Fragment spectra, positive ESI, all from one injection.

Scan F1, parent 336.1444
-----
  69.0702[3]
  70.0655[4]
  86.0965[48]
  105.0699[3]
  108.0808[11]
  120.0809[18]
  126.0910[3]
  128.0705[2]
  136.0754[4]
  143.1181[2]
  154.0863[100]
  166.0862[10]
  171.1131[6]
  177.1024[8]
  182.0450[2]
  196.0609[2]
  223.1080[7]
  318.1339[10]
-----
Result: Composition C17H22NO6+; not identified further. RT 2.9 min.
Assigned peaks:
86.0965 C5H12N+
108.0808 C7H10N+
120.0809 C8H10N+
136.0754 C8H10NO+
154.0863 C8H12NO2+ (loss of C9H10O4)
166.0862 C9H12NO2+ (loss of C8H10O4)
318.1339 C17H20NO5+ (loss of H2O)

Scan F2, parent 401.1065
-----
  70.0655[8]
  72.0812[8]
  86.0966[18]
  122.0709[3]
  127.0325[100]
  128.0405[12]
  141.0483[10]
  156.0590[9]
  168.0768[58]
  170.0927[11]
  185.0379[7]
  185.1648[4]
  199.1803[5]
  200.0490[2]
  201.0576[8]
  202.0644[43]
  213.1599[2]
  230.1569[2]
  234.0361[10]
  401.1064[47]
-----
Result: Likely formula C14H20N6O4S2 ([M+H]+, ion C14H21N6O4S2+). Class: Carboxylic acids and derivatives. RT 2.9 min.
Assigned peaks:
70.0655 C4H8N+
72.0812 C4H10N+
86.0966 C5H12N+
127.0325 C5H7N2S+
141.0483 C6H9N2S+
156.0590 C6H10N3S+
168.0768 C7H10N3O2+
170.0927 C7H12N3O2+
185.0379 C7H9N2O2S+
201.0576 C9H13O3S+
202.0644 C7H12N3O2S+ (loss of C7H9N3O2S)
234.0361 C7H12N3O2S2+ (loss of C7H9N3O2)
401.1064 C14H21N6O4S2+ precursor
Possible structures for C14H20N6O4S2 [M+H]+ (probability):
ovothiol A disulfide, Cn1cnc(SSc2ncn(C)c2CC(N)C(=O)O)c1CC(N)C(=O)O: 0.44
Cn1cnc(CC(N)C(=O)O)c1SSc1c(CC(N)C(=O)O)ncn1C: 0.14
none of these: 0.42

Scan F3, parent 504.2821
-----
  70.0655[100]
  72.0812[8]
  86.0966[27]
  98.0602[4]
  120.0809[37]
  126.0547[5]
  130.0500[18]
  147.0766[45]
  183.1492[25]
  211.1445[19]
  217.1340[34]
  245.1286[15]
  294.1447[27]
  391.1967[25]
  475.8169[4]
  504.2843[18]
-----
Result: Likely formula C25H37N5O6 ([M+H]+, ion C25H38N5O6+). Class: Polypeptides. RT 2.9 min.
Assigned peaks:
70.0655 C4H8N+
72.0812 C4H10N+
86.0966 C5H12N+
120.0809 C8H10N+
126.0547 C6H8NO2+
130.0500 C5H8NO3+
147.0766 C5H11N2O3+
183.1492 C10H19N2O+
211.1445 C11H19N2O2+
217.1340 C13H17N2O+
245.1286 C14H17N2O2+
294.1447 C14H20N3O4+
391.1967 C19H27N4O5+ (loss of C6H11NO)
504.2843 C25H38N5O6+ precursor
Possible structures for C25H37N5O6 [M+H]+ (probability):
CC(C)CC(N)C(=O)N1CCCC1C(=O)NC(Cc1ccccc1)C(=O)NC(CCC(N)=O)C(=O)O (in silico): 0.17
CCC(C)C(N)C(=O)N1CCCC1C(=O)NC(Cc1ccccc1)C(=O)NC(CCC(N)=O)C(=O)O (in silico): 0.04
none of these: 0.79

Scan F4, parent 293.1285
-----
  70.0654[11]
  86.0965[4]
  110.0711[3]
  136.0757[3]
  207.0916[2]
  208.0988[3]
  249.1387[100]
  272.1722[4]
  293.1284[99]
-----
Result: Tentative composition C18H17N2O2+. RT 2.9 min.
Assigned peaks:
70.0654 C4H8N+
249.1387 C17H17N2+ (loss of CO2)
293.1284 C18H17N2O2+ precursor

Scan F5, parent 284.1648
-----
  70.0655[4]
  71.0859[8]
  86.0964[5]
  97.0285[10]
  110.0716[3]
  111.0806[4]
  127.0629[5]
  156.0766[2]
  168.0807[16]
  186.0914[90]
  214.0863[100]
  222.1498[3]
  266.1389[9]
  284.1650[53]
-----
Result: Composition C18H22NO2+; not identified further. RT 2.9 min.
Assigned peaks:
71.0859 C5H11+
86.0964 C5H12N+ (loss of C13H10O2)
97.0285 C5H5O2+ (loss of C13H17N)
168.0807 C12H10N+ (loss of C6H12O2)
186.0914 C12H12NO+ (loss of C6H10O)
214.0863 C13H12NO2+ (loss of C5H10)
284.1650 C18H22NO2+ precursor

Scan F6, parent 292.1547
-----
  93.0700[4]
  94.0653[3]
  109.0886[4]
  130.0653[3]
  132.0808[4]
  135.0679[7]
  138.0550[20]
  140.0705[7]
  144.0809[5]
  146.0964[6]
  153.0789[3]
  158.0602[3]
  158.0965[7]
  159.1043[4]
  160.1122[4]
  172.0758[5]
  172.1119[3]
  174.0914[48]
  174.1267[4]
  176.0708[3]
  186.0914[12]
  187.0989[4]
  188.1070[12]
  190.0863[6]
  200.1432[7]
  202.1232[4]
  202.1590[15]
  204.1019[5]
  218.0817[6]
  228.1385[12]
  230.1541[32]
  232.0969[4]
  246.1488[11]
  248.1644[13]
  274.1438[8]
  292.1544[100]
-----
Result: Composition C16H22NO4+; not identified further. RT 2.9 min.
Assigned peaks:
93.0700 C7H9+ (loss of C9H13NO4)
94.0653 C6H8N+ (loss of C10H14O4)
130.0653 C9H8N+ (loss of C7H14O4)
132.0808 C9H10N+ (loss of C7H12O4)
135.0679 C8H9NO+•
138.0550 C7H8NO2+ (loss of C9H14O2)
140.0705 C7H10NO2+ (loss of C9H12O2)
144.0809 C10H10N+ (loss of C6H12O4)
146.0964 C10H12N+ (loss of C6H10O4)
158.0602 C10H8NO+ (loss of C6H14O3)
158.0965 C11H12N+ (loss of C5H10O4)
160.1122 C11H14N+ (loss of C5H8O4)
172.0758 C11H10NO+ (loss of C5H12O3)
172.1119 C12H14N+ (loss of C4H8O4)
174.0914 C11H12NO+ (loss of C5H10O3)
176.0708 C10H10NO2+ (loss of C6H12O2)
186.0914 C12H12NO+ (loss of C4H10O3)
188.1070 C12H14NO+ (loss of C4H8O3)
190.0863 C11H12NO2+ (loss of C5H10O2)
200.1432 C14H18N+ (loss of C2H4O4)
202.1232 C13H16NO+ (loss of C3H6O3)
202.1590 C14H20N+ (loss of C2H2O4)
204.1019 C12H14NO2+ (loss of C4H8O2)
218.0817 C12H12NO3+ (loss of C4H10O)
228.1385 C15H18NO+ (loss of CH2O2 + H2O)
230.1541 C15H20NO+ (loss of CH2O3)
232.0969 C13H14NO3+ (loss of C3H8O)
246.1488 C15H20NO2+ (loss of CH2O2)
248.1644 C15H22NO2+ (loss of CO2)
274.1438 C16H20NO3+ (loss of H2O)
292.1544 C16H22NO4+ precursor

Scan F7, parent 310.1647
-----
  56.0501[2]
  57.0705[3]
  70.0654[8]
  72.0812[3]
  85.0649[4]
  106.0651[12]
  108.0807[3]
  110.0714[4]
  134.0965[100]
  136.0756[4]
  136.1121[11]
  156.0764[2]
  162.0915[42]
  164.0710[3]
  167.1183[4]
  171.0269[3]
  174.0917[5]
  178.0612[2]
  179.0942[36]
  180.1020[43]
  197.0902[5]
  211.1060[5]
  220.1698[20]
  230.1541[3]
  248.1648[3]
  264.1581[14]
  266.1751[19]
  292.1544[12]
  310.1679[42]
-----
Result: Composition C16H24NO5+; not identified further. RT 3.0 min.
Assigned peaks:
70.0654 C4H8N+
85.0649 C5H9O+
106.0651 C7H8N+
134.0965 C9H12N+ (loss of C7H12O5)
136.1121 C9H14N+ (loss of C7H10O5)
162.0915 C10H12NO+ (loss of C6H12O4)
174.0917 C11H12NO+ (loss of C5H12O4)
179.0942 C10H13NO2+•
180.1020 C10H14NO2+ (loss of C6H10O3)
220.1698 C14H22NO+ (loss of C2H2O4)
266.1751 C15H24NO3+ (loss of CO2)
292.1544 C16H22NO4+ (loss of H2O)
310.1679 C16H24NO5+ precursor

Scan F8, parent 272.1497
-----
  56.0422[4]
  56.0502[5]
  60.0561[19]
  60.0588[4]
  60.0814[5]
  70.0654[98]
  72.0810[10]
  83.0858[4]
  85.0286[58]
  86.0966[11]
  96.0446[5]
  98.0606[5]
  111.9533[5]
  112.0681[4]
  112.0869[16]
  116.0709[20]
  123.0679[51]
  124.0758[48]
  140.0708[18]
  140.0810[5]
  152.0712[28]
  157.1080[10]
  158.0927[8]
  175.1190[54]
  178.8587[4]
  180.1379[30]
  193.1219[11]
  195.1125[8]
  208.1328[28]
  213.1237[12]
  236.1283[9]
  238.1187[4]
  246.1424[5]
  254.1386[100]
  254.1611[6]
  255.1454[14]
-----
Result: Tentative composition C13H22NO5+. Another ion of the same compound would help confirm this. RT 3.0 min.
Assigned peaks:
56.0502 C3H6N+
60.0814 C3H10N+
70.0654 C4H8N+
72.0810 C4H10N+
83.0858 C6H11+ (loss of C7H11NO5)
85.0286 C4H5O2+ (loss of C9H17NO3)
86.0966 C5H12N+ (loss of C8H10O5)
96.0446 C5H6NO+ (loss of C8H16O4)
98.0606 C5H8NO+ (loss of C8H14O4)
116.0709 C5H10NO2+ (loss of C8H12O3)
123.0679 C7H9NO+•
124.0758 C7H10NO+ (loss of C6H12O4)
140.0708 C7H10NO2+ (loss of C6H12O3)
152.0712 C8H10NO2+ (loss of C5H12O3)
180.1379 C11H18NO+ (loss of C2H4O4)
193.1219 C12H17O2+ (loss of CH5NO3)
208.1328 C12H18NO2+ (loss of CH2O2 + H2O)
236.1283 C13H18NO3+ (loss of 2 H2O)
254.1386 C13H20NO4+ (loss of H2O)

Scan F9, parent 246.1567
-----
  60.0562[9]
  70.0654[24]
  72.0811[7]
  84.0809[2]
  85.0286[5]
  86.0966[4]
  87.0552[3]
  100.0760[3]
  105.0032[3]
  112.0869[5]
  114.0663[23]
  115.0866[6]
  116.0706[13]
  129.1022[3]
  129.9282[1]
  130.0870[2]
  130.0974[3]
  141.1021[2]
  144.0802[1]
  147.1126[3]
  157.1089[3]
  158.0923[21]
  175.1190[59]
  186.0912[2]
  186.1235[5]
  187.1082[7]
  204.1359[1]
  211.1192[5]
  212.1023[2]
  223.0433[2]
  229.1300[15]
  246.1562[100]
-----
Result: Level 3: related to the [M+H]+ ion of 2-(2-amino-5-carbamimidamidopentanamido)-3-methylpentanoic acid, CCC(C)C(NC(=O)C(N)CCCN=C(N)N)C(=O)O, with -C3H6 (-42.0470 Da). So [M+H]+ of C9H19N5O3. The link is tentative. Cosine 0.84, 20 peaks. RT 3.1 min.
Assigned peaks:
70.0654 C4H8N+ (loss of C5H12N4O3)
72.0811 C4H10N+ (loss of C5H10N4O3)
84.0809 C5H10N+ (loss of C4H10N4O3)
86.0966 C5H12N+ (loss of C4H8N4O3)
87.0552 C3H7N2O+ (loss of C6H13N3O2)
112.0869 C5H10N3+ (loss of C4H10N2O3)
114.0663 C4H8N3O+ (loss of C5H12N2O2)
115.0866 C5H11N2O+ (loss of C4H9N3O2)
116.0706 C5H10NO2+ (loss of C4H10N4O)
129.1022 C6H13N2O+ (loss of C3H7N3O2)
130.0974 C5H12N3O+ (loss of C4H8N2O2)
141.1021 C7H13N2O+ (loss of C2H7N3O2)
157.1089 C6H13N4O+ (loss of C3H7NO2)
158.0923 C6H12N3O2+ (loss of C3H8N2O)
175.1190 C6H15N4O2+ (loss of C3H5NO)
186.1235 C8H16N3O2+ (loss of CH4N2O)
187.1082 C8H15N2O3+ (loss of CH5N3)
211.1192 C9H15N4O2+ (loss of H2O + NH3)
229.1300 C9H17N4O3+ (loss of NH3)
246.1562 C9H20N5O3+ precursor

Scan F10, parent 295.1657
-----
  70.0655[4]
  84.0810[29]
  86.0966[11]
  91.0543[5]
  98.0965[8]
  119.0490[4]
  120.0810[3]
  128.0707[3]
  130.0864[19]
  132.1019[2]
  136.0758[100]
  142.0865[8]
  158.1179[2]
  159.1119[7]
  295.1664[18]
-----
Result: H-Tyr-Ile-OH, CCC(C)C(NC(=O)C(N)Cc1ccc(O)cc1)C(=O)O or a close isomer (C15H22N2O4, [M+H]+). Class: Carboxylic acids and derivatives. RT 3.1 min.
Assigned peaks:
84.0810 C5H10N+
86.0966 C5H12N+
91.0543 C7H7+
98.0965 C6H12N+ (loss of C9H11NO4)
119.0490 C8H7O+ (loss of C7H16N2O3)
130.0864 C6H12NO2+ (loss of C9H11NO2)
136.0758 C8H10NO+ (loss of C7H13NO3)
142.0865 C7H12NO2+ (loss of C8H11NO2)
159.1119 C7H15N2O2+ (loss of C8H8O2)
295.1664 C15H23N2O4+ precursor
Possible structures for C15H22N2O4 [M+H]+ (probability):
H-Tyr-Ile-OH, CCC(C)C(NC(=O)C(N)Cc1ccc(O)cc1)C(=O)O: 0.08
H-Tyr-Leu-OH, CC(C)CC(NC(=O)C(N)Cc1ccc(O)cc1)C(=O)O: 0.08
none of these: 0.84

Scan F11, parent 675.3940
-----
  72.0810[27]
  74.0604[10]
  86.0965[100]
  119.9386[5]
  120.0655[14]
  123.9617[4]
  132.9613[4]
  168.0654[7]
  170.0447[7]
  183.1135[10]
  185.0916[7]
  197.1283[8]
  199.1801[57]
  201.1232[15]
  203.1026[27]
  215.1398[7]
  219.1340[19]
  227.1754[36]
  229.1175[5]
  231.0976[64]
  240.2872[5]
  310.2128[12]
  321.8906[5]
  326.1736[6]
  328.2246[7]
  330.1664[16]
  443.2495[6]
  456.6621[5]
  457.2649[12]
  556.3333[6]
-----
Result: Likely formula C30H54N6O11 ([M+H]+, ion C30H55N6O11+). RT 3.2 min.
Assigned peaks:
72.0810 C4H10N+
74.0604 C3H8NO+
86.0965 C5H12N+
120.0655 C4H10NO3+
168.0654 C8H10NO3+
170.0447 C7H8NO4+
183.1135 C9H15N2O2+
185.0916 C8H13N2O3+
197.1283 C10H17N2O2+
199.1801 C11H23N2O+
201.1232 C9H17N2O3+
203.1026 C8H15N2O4+
215.1398 C10H19N2O3+
219.1340 C9H19N2O4+
227.1754 C12H23N2O2+
229.1175 C10H17N2O4+
231.0976 C9H15N2O5+
310.2128 C16H28N3O3+
330.1664 C14H24N3O6+
556.3333 C26H46N5O8+ (loss of C4H9NO3)

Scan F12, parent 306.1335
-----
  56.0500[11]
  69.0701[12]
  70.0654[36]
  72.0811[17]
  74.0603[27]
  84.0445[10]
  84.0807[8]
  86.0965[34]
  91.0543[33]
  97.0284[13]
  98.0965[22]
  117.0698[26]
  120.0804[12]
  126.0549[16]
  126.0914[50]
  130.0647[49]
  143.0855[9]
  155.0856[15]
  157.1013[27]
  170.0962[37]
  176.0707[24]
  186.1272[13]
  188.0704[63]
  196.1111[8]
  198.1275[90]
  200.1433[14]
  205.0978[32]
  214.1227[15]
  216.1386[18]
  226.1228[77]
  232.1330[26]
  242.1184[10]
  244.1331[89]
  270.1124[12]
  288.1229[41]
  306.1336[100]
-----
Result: Composition C16H20NO5+; not identified further. RT 3.2 min.
Assigned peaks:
56.0500 C3H6N+
69.0701 C5H9+
70.0654 C4H8N+
72.0811 C4H10N+
74.0603 C3H8NO+
84.0445 C4H6NO+
84.0807 C5H10N+
86.0965 C5H12N+
91.0543 C7H7+
97.0284 C5H5O2+
98.0965 C6H12N+
117.0698 C9H9+ (loss of C7H11NO5)
120.0804 C8H10N+ (loss of C8H10O5)
126.0549 C6H8NO2+ (loss of C10H12O3)
126.0914 C7H12NO+ (loss of C9H8O4)
130.0647 C9H8N+ (loss of C7H12O5)
143.0855 C11H11+ (loss of C5H9NO5)
155.0856 C12H11+ (loss of C4H9NO5)
157.1013 C12H13+ (loss of C4H7NO5)
170.0962 C12H12N+ (loss of C4H8O5)
176.0707 C10H10NO2+ (loss of C6H10O3)
186.1272 C13H16N+ (loss of C3H4O5)
188.0704 C11H10NO2+ (loss of C5H10O3)
196.1111 C14H14N+ (loss of C2H6O5)
198.1275 C14H16N+ (loss of C2H4O5)
200.1433 C14H18N+ (loss of C2H2O5)
214.1227 C14H16NO+ (loss of C2H4O4)
216.1386 C14H18NO+ (loss of C2H2O4)
226.1228 C15H16NO+ (loss of CH4O4)
232.1330 C14H18NO2+ (loss of C2H2O3)
242.1184 C15H16NO2+ (loss of CH2O2 + H2O)
244.1331 C15H18NO2+ (loss of CH2O3)
270.1124 C16H16NO3+ (loss of 2 H2O)
288.1229 C16H18NO4+ (loss of H2O)
306.1336 C16H20NO5+ precursor

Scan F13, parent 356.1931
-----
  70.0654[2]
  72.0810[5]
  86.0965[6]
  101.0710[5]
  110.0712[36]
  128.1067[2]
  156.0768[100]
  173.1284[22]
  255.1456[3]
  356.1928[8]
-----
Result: Likely formula C15H25N5O5 ([M+H]+, ion C15H26N5O5+). Class: Polypeptides. RT 3.2 min.
Assigned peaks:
72.0810 C4H10N+
86.0965 C5H12N+
101.0710 C4H9N2O+
110.0712 C5H8N3+
156.0768 C6H10N3O2+
173.1284 C8H17N2O2+ (loss of C7H9N3O3)
356.1928 C15H26N5O5+ precursor
Possible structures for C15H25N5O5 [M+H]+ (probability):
CC(C)C(NC(=O)C(N)C(C)O)C(=O)NC(Cc1cnc[nH]1)C(=O)O: 0.47
none of these: 0.53

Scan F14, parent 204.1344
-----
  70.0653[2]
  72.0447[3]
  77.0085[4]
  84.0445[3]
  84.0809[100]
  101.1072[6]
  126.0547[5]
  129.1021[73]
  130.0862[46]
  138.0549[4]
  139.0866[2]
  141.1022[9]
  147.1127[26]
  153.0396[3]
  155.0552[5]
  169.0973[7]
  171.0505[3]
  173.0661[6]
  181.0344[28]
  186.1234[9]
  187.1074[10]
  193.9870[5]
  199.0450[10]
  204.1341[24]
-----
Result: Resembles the [M+H]+ spectrum of N2-Formyl Lysine (NCCCCC(NC=O)C(=O)O, m/z 175.1077); the precursor differs by +CH3N. Likely C8H17N3O3, observed as [M+H]+. The link is tentative. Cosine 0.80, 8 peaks. RT 3.3 min.
Assigned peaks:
84.0809 C5H10N+ (loss of C3H8N2O3)
101.1072 C5H13N2+ (loss of C3H5NO3)
129.1021 C6H13N2O+ (loss of C2H5NO2)
130.0862 C6H12NO2+ (loss of C2H6N2O)
141.1022 C7H13N2O+ (loss of CH5NO2)
147.1127 C6H15N2O2+ (loss of C2H3NO)
169.0973 C8H13N2O2+ (loss of H2O + NH3)
186.1234 C8H16N3O2+ (loss of H2O)
187.1074 C8H15N2O3+ (loss of NH3)
204.1341 C8H18N3O3+ precursor

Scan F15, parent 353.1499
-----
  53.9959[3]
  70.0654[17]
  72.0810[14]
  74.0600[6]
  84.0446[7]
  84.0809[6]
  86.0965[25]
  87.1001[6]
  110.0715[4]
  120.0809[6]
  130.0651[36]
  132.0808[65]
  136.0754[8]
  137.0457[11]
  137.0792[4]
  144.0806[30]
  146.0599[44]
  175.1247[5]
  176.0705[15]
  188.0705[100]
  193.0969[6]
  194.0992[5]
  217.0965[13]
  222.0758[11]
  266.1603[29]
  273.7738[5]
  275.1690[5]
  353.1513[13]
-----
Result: Composition C20H21N2O4+; not identified further. Class: Carboxylic acids and derivatives. RT 3.3 min.
Assigned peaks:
70.0654 C4H8N+
72.0810 C4H10N+
74.0600 C3H8NO+
84.0446 C4H6NO+
84.0809 C5H10N+
86.0965 C5H12N+
120.0809 C8H10N+
130.0651 C9H8N+
132.0808 C9H10N+
136.0754 C8H10NO+
144.0806 C10H10N+
146.0599 C9H8NO+
176.0705 C10H10NO2+ (loss of C10H11NO2)
188.0705 C11H10NO2+ (loss of C9H11NO2)
193.0969 C10H13N2O2+ (loss of C10H8O2)
217.0965 C12H13N2O2+ (loss of C8H8O2)
222.0758 C11H12NO4+ (loss of C9H9N)
353.1513 C20H21N2O4+ precursor

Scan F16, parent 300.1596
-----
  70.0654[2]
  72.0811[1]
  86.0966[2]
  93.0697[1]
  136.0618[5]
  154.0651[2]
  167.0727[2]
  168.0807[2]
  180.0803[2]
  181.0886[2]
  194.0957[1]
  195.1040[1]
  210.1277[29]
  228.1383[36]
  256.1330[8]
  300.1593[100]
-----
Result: Likely formula C18H21NO3 ([M+H]+, ion C18H22NO3+). Class: Quinolines and derivatives. RT 3.3 min.
Assigned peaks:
70.0654 C4H8N+
86.0966 C5H12N+
154.0651 C11H8N+ (loss of C7H14O3)
168.0807 C12H10N+ (loss of C6H12O3)
180.0803 C13H10N+ (loss of C5H12O3)
210.1277 C15H16N+ (loss of C3H6O3)
228.1383 C15H18NO+ (loss of C3H4O2)
256.1330 C16H18NO2+ (loss of C2H4O)
300.1593 C18H22NO3+ precursor

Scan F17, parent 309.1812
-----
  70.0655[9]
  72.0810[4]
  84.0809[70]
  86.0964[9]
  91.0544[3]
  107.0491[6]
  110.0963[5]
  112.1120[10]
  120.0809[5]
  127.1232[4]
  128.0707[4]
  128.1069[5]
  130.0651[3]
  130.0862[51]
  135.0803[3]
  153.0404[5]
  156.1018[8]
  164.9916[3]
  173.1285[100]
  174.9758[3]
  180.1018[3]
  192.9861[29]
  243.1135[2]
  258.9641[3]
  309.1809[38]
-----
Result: Tentative composition C16H25N2O4+. RT 3.4 min.
Assigned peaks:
70.0655 C4H8N+
72.0810 C4H10N+
84.0809 C5H10N+
86.0964 C5H12N+
107.0491 C7H7O+
110.0963 C7H12N+ (loss of C9H13NO4)
112.1120 C7H14N+ (loss of C9H11NO4)
120.0809 C8H10N+ (loss of C8H15NO4)
128.1069 C7H14NO+ (loss of C9H11NO3)
130.0862 C6H12NO2+ (loss of C10H13NO2)
156.1018 C8H14NO2+ (loss of C8H11NO2)
173.1285 C8H17N2O2+ (loss of C8H8O2)
309.1809 C16H25N2O4+ precursor

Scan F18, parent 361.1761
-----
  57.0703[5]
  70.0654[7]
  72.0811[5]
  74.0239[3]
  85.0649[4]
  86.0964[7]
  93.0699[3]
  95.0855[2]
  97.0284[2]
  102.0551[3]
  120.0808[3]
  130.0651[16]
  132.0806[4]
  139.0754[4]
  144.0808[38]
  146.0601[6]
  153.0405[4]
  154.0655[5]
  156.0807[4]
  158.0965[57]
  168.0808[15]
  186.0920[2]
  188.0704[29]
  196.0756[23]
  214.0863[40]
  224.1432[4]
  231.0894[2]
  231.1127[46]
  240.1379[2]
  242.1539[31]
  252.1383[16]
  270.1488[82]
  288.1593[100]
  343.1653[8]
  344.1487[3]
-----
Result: Likely formula C19H24N2O5 ([M+H]+, ion C19H25N2O5+). Class: Carboxylic acids and derivatives. RT 3.4 min.
Assigned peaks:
57.0703 C4H9+
70.0654 C4H8N+
72.0811 C4H10N+
85.0649 C5H9O+
86.0964 C5H12N+
130.0651 C9H8N+
139.0754 C8H11O2+
144.0808 C10H10N+
146.0601 C9H8NO+
154.0655 C11H8N+
156.0807 C11H10N+
158.0965 C11H12N+
168.0808 C12H10N+ (loss of C7H15NO5)
188.0704 C11H10NO2+ (loss of C8H15NO3)
196.0756 C13H10NO+ (loss of C6H15NO4)
214.0863 C13H12NO2+ (loss of C6H13NO3)
231.1127 C13H15N2O2+ (loss of C6H10O3)
242.1539 C16H20NO+ (loss of C3H5NO4)
252.1383 C17H18NO+ (loss of C2H7NO4)
270.1488 C17H20NO2+ (loss of C2H5NO3)
288.1593 C17H22NO3+ (loss of C2H3NO2)
343.1653 C19H23N2O4+ (loss of H2O)
Possible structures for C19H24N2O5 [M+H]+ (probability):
O=C(O)C(O)CCCCCC1NC(C(=O)O)Cc2c1[nH]c1ccccc21 (in silico): 0.10
none of these: 0.90

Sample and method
Source given for the study: environmental samples
MS platform: Q Exactive
Study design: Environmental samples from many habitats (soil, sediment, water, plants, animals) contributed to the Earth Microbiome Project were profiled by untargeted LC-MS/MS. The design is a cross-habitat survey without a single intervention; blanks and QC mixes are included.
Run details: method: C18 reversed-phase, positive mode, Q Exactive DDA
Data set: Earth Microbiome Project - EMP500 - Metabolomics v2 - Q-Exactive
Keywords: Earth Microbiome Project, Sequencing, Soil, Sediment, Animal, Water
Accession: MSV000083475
